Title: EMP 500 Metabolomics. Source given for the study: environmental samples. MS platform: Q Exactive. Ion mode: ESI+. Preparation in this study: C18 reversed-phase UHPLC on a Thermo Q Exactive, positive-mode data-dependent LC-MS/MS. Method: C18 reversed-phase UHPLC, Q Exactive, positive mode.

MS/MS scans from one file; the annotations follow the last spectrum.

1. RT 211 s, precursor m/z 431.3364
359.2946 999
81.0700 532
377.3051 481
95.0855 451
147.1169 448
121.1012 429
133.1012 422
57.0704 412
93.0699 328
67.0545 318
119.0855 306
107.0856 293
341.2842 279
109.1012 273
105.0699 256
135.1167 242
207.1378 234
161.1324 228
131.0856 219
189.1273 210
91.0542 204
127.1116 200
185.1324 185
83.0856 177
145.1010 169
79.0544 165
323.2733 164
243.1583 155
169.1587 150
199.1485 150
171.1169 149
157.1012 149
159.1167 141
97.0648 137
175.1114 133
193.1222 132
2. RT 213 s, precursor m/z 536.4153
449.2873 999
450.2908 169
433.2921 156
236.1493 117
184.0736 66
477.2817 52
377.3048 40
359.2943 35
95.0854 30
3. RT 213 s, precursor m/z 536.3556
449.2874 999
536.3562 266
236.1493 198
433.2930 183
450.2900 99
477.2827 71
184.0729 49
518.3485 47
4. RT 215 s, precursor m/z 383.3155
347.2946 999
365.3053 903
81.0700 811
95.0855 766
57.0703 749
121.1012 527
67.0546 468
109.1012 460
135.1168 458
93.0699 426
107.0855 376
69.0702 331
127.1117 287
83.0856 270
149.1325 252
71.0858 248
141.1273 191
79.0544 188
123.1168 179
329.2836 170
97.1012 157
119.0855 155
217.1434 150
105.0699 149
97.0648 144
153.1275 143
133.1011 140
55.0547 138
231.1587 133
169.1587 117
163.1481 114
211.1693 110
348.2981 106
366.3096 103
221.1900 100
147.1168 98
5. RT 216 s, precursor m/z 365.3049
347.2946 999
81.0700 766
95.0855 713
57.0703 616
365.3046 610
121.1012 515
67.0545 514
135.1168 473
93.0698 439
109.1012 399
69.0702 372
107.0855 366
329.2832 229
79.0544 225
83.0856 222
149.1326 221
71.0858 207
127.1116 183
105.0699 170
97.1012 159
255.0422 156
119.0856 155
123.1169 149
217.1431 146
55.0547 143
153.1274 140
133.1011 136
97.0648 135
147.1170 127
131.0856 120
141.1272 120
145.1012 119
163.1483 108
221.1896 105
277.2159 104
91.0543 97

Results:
1 (431.3364): C24H47O6+; most likely C24H46O6 as [M+H]+. No structure assigned.
Peak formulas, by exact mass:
  377.3051 C24H41O3+ (3 H2O lost)
  359.2946 C24H39O2+ (H8O4 lost)
  341.2842 C24H37O+ (H10O5 lost)
  243.1583 C13H23O4+
  207.1378 C13H19O2+
  199.1485 C15H19+
  193.1222 C12H17O2+
  189.1273 C13H17O+
  185.1324 C14H17+
  175.1114 C12H15O+
  171.1169 C13H15+
  169.1587 C11H21O+
  161.1324 C12H17+
  159.1167 C12H15+
  157.1012 C12H13+
  147.1169 C11H15+
  145.1010 C11H13+
  135.1167 C10H15+
  133.1012 C10H13+
  131.0856 C10H11+
  127.1116 C8H15O+
  121.1012 C9H13+
  119.0855 C9H11+
  109.1012 C8H13+
  107.0856 C8H11+
  105.0699 C8H9+
  97.0648 C6H9O+
  95.0855 C7H11+
  93.0699 C7H9+
  91.0542 C7H7+
  83.0856 C6H11+
  81.0700 C6H9+
  79.0544 C6H7+
  67.0545 C5H7+
  57.0704 C4H9+
2 (536.4153): Not annotated.
3 (536.3556): Ion C30H50NO7+; neutral C30H49NO7, RDBE 7; structure open.
Peak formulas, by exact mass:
  536.3562 C30H50NO7+ precursor
  518.3485 C30H48NO6+ (H2O lost)
  477.2827 C27H41O7+ (C3H9N lost)
  449.2874 C26H41O6+ (C4H9NO lost)
  433.2930 C26H41O5+
  236.1493 C10H22NO5+
4 (383.3155): C23H43O4+; most likely C23H42O4 as [M+H]+. No structure assigned.
Peak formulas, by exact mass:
  365.3053 C23H41O3+ (H2O lost)
  347.2946 C23H39O2+ (2 H2O lost)
  329.2836 C23H37O+ (3 H2O lost)
  231.1587 C12H23O4+
  221.1900 C15H25O+
  217.1434 C11H21O4+
  211.1693 C13H23O2+
  169.1587 C11H21O+
  163.1481 C12H19+
  153.1275 C10H17O+
  149.1325 C11H17+
  147.1168 C11H15+
  141.1273 C9H17O+
  135.1168 C10H15+
  133.1011 C10H13+
  127.1117 C8H15O+
  123.1168 C9H15+
  121.1012 C9H13+
  119.0855 C9H11+
  109.1012 C8H13+
  107.0855 C8H11+
  105.0699 C8H9+
  97.1012 C7H13+
  97.0648 C6H9O+
  95.0855 C7H11+
  93.0699 C7H9+
  83.0856 C6H11+
  81.0700 C6H9+
  79.0544 C6H7+
  71.0858 C5H11+
  69.0702 C5H9+
  67.0546 C5H7+
  57.0703 C4H9+
  55.0547 C4H7+
5 (365.3049): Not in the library, but it fragments like FA 20:3 offset by +58.0419 = +C3H6O. Formula C23H40O3, [M+H]+. The formula is firmer than the structure. Possibly an in-source product of 4.
Peak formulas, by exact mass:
  365.3046 C23H41O3+ precursor
  347.2946 C23H39O2+ (H2O lost)
  329.2832 C23H37O+ (2 H2O lost)
  153.1274 C10H17O+
  149.1326 C11H17+
  147.1170 C11H15+
  145.1012 C11H13+
  141.1272 C9H17O+
  135.1168 C10H15+
  133.1011 C10H13+
  131.0856 C10H11+
  127.1116 C8H15O+
  123.1169 C9H15+
  121.1012 C9H13+
  119.0856 C9H11+
  109.1012 C8H13+
  107.0855 C8H11+
  105.0699 C8H9+
  97.1012 C7H13+
  97.0648 C6H9O+
  95.0855 C7H11+
  93.0698 C7H9+
  91.0543 C7H7+
  83.0856 C6H11+
  81.0700 C6H9+
  79.0544 C6H7+
  71.0858 C5H11+
  69.0702 C5H9+
  67.0545 C5H7+
  57.0703 C4H9+
  55.0547 C4H7+
